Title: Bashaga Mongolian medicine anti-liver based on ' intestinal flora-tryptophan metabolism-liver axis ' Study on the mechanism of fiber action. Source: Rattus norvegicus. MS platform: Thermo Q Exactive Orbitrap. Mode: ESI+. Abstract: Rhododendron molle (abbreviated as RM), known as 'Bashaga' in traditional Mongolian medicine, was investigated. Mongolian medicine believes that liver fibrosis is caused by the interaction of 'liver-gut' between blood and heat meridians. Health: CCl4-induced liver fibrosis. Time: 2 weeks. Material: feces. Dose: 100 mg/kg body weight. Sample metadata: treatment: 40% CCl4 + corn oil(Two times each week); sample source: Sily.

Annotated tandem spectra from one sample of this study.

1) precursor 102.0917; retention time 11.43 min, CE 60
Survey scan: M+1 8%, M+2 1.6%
102.0917; 100 = C5H12NO+ precursor | 58.0659; 42 = C3H8N+ | 74.0971; 6 = C4H12N+ | 61.0404; 3 | 72.0815; 2 = C4H10N+ | 56.0503; 2 = C3H6N+ | 60.0452; 1
Result: Ion formula C5H12NO+; adduct and structure open. Estimated probability 1.00.

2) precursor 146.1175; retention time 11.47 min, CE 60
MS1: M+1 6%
73.0291; 100 = C3H5O2+ | 146.1175; 30 = C7H16NO2+ precursor | 64.9280; 29 | 100.1125; 25 = C6H14N+ | 74.0971; 18 = C4H12N+ | 72.0815; 16 = C4H10N+ | 123.9644; 16 | 62.9298; 5 | 58.0659; 4 = C3H8N+
Result: Ion formula C7H16NO2+; adduct and structure open. Estimated probability 1.00.

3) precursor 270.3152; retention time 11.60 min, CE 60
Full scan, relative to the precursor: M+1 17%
270.3152; 100 = C18H40N+ precursor | 186.2216; 15 = C12H28N+ | 57.0707; 11 = C4H9+ | 102.1283; 4 = C6H16N+ | 85.1017; 3 = C6H13+ | 184.2057; 1 = C12H26N+ | 146.0402; 1 | 245.9365; 1 | 85.1068; 1 | 55.0549; 1
Result: Ion formula C18H40N+; adduct and structure open. Likely class: Organonitrogen compounds. Estimated probability 1.00.

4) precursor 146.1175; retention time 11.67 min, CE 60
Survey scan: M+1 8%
73.0291; 100 = C3H5O2+ | 64.9280; 30 | 146.1175; 29 = C7H16NO2+ precursor | 100.1125; 24 = C6H14N+ | 74.0972; 17 = C4H12N+ | 123.9645; 17 | 72.0815; 15 = C4H10N+ | 62.9298; 4 | 58.0660; 3 | 105.0702; 3
Result: Ion formula C7H16NO2+; adduct and structure open. Estimated probability 1.00.

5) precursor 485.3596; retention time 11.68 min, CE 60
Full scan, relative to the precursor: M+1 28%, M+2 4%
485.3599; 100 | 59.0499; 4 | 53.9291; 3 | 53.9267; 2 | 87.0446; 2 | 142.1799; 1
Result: No confident match or formula.

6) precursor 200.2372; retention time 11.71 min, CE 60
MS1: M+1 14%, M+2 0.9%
200.2371; 100 = C13H30N+ precursor | 116.1437; 28 = C7H18N+ | 57.0707; 13 = C4H9+ | 85.1018; 2 = C6H13+ | 114.1280; 1
Result: Ion formula C13H30N+; adduct and structure open. Estimated probability 1.00.

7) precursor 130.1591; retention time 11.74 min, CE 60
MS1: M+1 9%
130.1591; 100 = C8H20N+ precursor | 57.0707; 8 = C4H9+ | 87.0044; 2 | 85.1017; 1 = C6H13+ | 113.9637; 1 | 118.0296; 1
Result: Ion formula C8H20N+; adduct and structure open. Likely class: Organonitrogen compounds. Estimated probability 0.97.

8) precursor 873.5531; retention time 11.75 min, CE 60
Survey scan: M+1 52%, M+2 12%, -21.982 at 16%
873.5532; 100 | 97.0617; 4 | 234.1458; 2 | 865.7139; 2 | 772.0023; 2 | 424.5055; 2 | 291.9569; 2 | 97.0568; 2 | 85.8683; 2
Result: Unknown.

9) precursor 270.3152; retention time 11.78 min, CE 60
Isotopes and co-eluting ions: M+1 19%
270.3152; 100 = C18H40N+ precursor | 186.2215; 13 = C12H28N+ | 57.0707; 9 = C4H9+ | 102.1282; 6 = C6H16N+ | 85.1017; 3 = C6H13+ | 184.2061; 1 = C12H26N+ | 53.0029; 1 | 114.1276; 1 = C7H16N+ | 100.1121; 1 | 204.2210; 1
Result: Ion formula C18H40N+; adduct and structure open. Likely class: Organonitrogen compounds. Estimated probability 1.00.

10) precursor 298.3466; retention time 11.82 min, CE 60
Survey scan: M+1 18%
298.3464; 100 = C20H44N+ precursor | 57.0707; 29 = C4H9+ | 186.2219; 23 = C12H28N+ | 71.0862; 11 = C5H11+ | 55.0552; 2 = C4H7+ | 102.1284; 2 = C6H16N+ | 95.0860; 2 | 67.0549; 1 | 55.0287; 1 | 58.9751; 1
Result: Ion formula C20H44N+; adduct and structure open. Likely class: Organonitrogen compounds. Estimated probability 1.00.

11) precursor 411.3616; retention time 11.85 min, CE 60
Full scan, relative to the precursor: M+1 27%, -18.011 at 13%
95.0860; 100 = C7H11+ | 81.0705; 76 = C6H9+ | 67.0550; 76 = C5H7+ | 105.0702; 64 = C8H9+ | 107.0859; 62 = C8H11+ | 109.1015; 55 = C8H13+ | 93.0704; 54 = C7H9+ | 119.0857; 53 = C9H11+ | 79.0549; 50 = C6H7+ | 55.0550; 48 = C4H7+ | 91.0547; 47 = C7H7+ | 69.0706; 46 = C5H9+ | 133.1010; 41 = C10H13+ | 121.1014; 34 = C9H13+
Result: Ion formula C29H47O+; adduct and structure open. Estimated probability 1.00.

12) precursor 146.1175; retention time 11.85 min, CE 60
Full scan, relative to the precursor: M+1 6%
73.0291; 100 = C3H5O2+ | 146.1174; 32 = C7H16NO2+ precursor | 64.9280; 29 | 100.1125; 25 = C6H14N+ | 123.9645; 19 | 74.0971; 18 = C4H12N+ | 72.0815; 16 = C4H10N+ | 62.9298; 4 | 58.0659; 3
Result: Ion formula C7H16NO2+; adduct and structure open. Estimated probability 1.00.

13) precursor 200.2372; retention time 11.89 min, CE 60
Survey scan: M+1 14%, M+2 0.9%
200.2372; 100 = C13H30N+ precursor | 116.1436; 25 = C7H18N+ | 57.0707; 11 = C4H9+ | 85.1018; 3 = C6H13+ | 114.1278; 1
Result: Ion formula C13H30N+; adduct and structure open. Likely class: Organonitrogen compounds. Estimated probability 1.00.

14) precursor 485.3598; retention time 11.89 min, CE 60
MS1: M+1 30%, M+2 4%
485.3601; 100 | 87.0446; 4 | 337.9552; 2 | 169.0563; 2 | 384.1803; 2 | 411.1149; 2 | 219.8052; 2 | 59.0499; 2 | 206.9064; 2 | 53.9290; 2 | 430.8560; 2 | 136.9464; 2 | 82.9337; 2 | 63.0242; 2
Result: Not annotated.

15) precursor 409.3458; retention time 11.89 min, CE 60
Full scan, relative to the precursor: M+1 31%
81.0705; 100 = C6H9+ | 95.0860; 83 = C7H11+ | 119.0857; 68 = C9H11+ | 67.0550; 57 = C5H7+ | 105.0703; 57 = C8H9+ | 107.0859; 56 = C8H11+ | 91.0548; 53 = C7H7+ | 93.0705; 47 = C7H9+ | 55.0551; 47 = C4H7+ | 79.0549; 44 = C6H7+ | 109.1015; 41 = C8H13+ | 121.1014; 34 = C9H13+ | 133.1012; 33 = C10H13+ | 145.1011; 26 = C11H13+
Result: Ion formula C29H45O+; adduct and structure open. Estimated probability 0.99.

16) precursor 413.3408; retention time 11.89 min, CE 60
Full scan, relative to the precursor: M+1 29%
105.0703; 100 = C8H9+ | 301.2159; 99 | 91.0548; 92 = C7H7+ | 55.0551; 60 = C4H7+ | 93.0704; 51 = C7H9+ | 79.0549; 46 = C6H7+ | 107.0858; 44 = C8H11+ | 81.0706; 44 = C6H9+ | 95.0861; 43 = C7H11+ | 69.0706; 43 = C5H9+ | 413.3415; 42 = C28H45O2+ precursor | 119.0858; 40 = C9H11+ | 67.0550; 40 = C5H7+ | 133.1013; 37 = C10H13+
Result: Ion formula C28H45O2+; adduct and structure open. Estimated probability 0.98.

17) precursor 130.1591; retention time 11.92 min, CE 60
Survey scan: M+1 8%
130.1591; 100 = C8H20N+ precursor | 57.0707; 7 = C4H9+ | 113.9640; 1 | 85.1018; 1 = C6H13+ | 87.0046; 1 | 72.9379; 1
Result: Ion formula C8H20N+; adduct and structure open. Likely class: Organonitrogen compounds. Estimated probability 1.00.

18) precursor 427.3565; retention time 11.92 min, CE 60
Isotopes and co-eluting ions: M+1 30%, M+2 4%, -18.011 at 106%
119.0857; 100 = C9H11+ | 105.0703; 90 = C8H9+ | 91.0548; 72 = C7H7+ | 81.0705; 62 = C6H9+ | 93.0703; 61 = C7H9+ | 95.0860; 58 = C7H11+ | 107.0858; 54 = C8H11+ | 67.0550; 48 = C5H7+ | 79.0549; 47 = C6H7+ | 133.1013; 46 = C10H13+ | 55.0551; 43 = C4H7+ | 131.0856; 39 = C10H11+ | 109.1015; 38 = C8H13+ | 69.0706; 34 = C5H9+
Result: Ion formula C29H47O2+; adduct and structure open. Estimated probability 0.99.

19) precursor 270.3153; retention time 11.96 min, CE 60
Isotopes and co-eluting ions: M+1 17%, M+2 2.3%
270.3153; 100 = C18H40N+ precursor | 186.2215; 13 = C12H28N+ | 57.0708; 8 = C4H9+ | 102.1282; 4 = C6H16N+ | 85.1017; 3 = C6H13+ | 100.1126; 1 = C6H14N+ | 184.2063; 1 = C12H26N+ | 127.1679; 1 | 201.7897; 1 | 55.0550; 1 = C4H7+ | 64.0859; 1 | 185.1744; 1 | 108.9328; 1
Result: Ion formula C18H40N+; adduct and structure open. Likely class: Organonitrogen compounds. Estimated probability 1.00.

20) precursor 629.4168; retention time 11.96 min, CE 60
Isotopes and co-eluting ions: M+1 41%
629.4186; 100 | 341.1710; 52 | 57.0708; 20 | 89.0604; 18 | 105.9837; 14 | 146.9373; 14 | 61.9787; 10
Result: No annotation.

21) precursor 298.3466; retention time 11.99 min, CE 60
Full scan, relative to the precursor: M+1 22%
298.3466; 100 = C20H44N+ precursor | 57.0707; 33 = C4H9+ | 186.2217; 23 = C12H28N+ | 71.0863; 12 = C5H11+ | 102.1285; 5 = C6H16N+ | 55.0551; 3 = C4H7+ | 257.1147; 2 | 85.1017; 1 = C6H13+ | 255.2012; 1 | 67.0549; 1
Result: Ion formula C20H44N+; adduct and structure open. Likely class: Organonitrogen compounds. Estimated probability 1.00.

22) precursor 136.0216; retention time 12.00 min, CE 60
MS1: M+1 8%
136.0216; 100 = C7H6NS+ precursor | 109.0110; 24 = C6H5S+ | 65.0394; 4 = C5H5+ | 91.0547; 4 | 95.0498; 3 | 53.0393; 1 | 96.0686; 1
Result: Ion formula C7H6NS+; adduct and structure open. Estimated probability 1.00.

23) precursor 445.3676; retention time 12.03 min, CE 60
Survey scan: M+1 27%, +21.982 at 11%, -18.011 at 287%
165.0909; 100 = C10H13O2+ | 55.0551; 67 = C4H7+ | 69.0707; 52 = C5H9+ | 81.0704; 36 = C6H9+ | 67.0550; 33 = C5H7+ | 83.0862; 29 = C6H11+ | 57.0707; 28 = C4H9+ | 91.0544; 26 = C7H7+ | 149.0962; 25 = C10H13O+ | 137.0959; 23 = C9H13O+ | 105.0701; 22 = C8H9+ | 79.0548; 22 = C6H7+ | 119.0858; 21 = C9H11+ | 109.1014; 21 = C8H13+
Result: Ion formula C29H49O3+; adduct and structure open. Likely class: Prenol lipids. Estimated probability 1.00.

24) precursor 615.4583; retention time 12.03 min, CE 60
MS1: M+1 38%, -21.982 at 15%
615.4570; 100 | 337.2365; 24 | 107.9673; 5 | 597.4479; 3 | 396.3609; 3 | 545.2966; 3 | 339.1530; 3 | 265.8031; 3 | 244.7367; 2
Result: No confident match or formula.

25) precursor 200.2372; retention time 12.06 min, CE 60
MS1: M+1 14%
200.2372; 100 = C13H30N+ precursor | 116.1436; 18 = C7H18N+ | 57.0707; 9 = C4H9+ | 85.1017; 2 = C6H13+ | 114.1278; 1 = C7H16N+
Result: Ion formula C13H30N+; adduct and structure open. Likely class: Organonitrogen compounds. Estimated probability 0.99.

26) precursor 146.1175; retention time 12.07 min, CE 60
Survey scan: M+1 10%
73.0292; 100 = C3H5O2+ | 146.1176; 31 = C7H16NO2+ precursor | 64.9281; 30 | 100.1125; 27 = C6H14N+ | 123.9645; 17 | 74.0972; 16 = C4H12N+ | 72.0816; 14 = C4H10N+ | 62.9299; 4 | 58.0659; 3
Result: Ion formula C7H16NO2+; adduct and structure open. Estimated probability 1.00.

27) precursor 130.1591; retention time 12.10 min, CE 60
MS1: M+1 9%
130.1591; 100 = C8H20N+ precursor | 57.0707; 7 = C4H9+ | 87.0047; 2 | 85.1019; 1 = C6H13+
Result: Ion formula C8H20N+; adduct and structure open. Likely class: Organonitrogen compounds. Estimated probability 0.92.

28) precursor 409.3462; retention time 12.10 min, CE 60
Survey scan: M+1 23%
81.0706; 100 = C6H9+ | 105.0702; 97 = C8H9+ | 95.0860; 96 = C7H11+ | 91.0547; 92 = C7H7+ | 119.0858; 81 = C9H11+ | 93.0705; 77 = C7H9+ | 55.0551; 73 = C4H7+ | 107.0858; 64 = C8H11+ | 67.0551; 62 = C5H7+ | 69.0706; 55 = C5H9+ | 79.0550; 54 = C6H7+ | 121.1017; 53 = C9H13+ | 109.1014; 52 = C8H13+ | 133.1012; 44 = C10H13+
Result: Ion formula C29H45O+; adduct and structure open. Estimated probability 0.99.

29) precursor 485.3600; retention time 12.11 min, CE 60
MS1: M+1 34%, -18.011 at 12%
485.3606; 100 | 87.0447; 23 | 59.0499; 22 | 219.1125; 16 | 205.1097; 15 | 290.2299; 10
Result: Not annotated.

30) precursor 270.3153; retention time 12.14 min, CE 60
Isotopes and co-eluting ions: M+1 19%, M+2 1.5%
270.3152; 100 = C18H40N+ precursor | 186.2218; 11 = C12H28N+ | 57.0707; 8 = C4H9+ | 102.1281; 4 = C6H16N+ | 85.1018; 2 = C6H13+ | 100.1124; 1 = C6H14N+ | 55.0551; 1 = C4H7+ | 152.1430; 1 | 184.2058; 1 = C12H26N+
Result: Ion formula C18H40N+; adduct and structure open. Likely class: Organonitrogen compounds. Estimated probability 1.00.
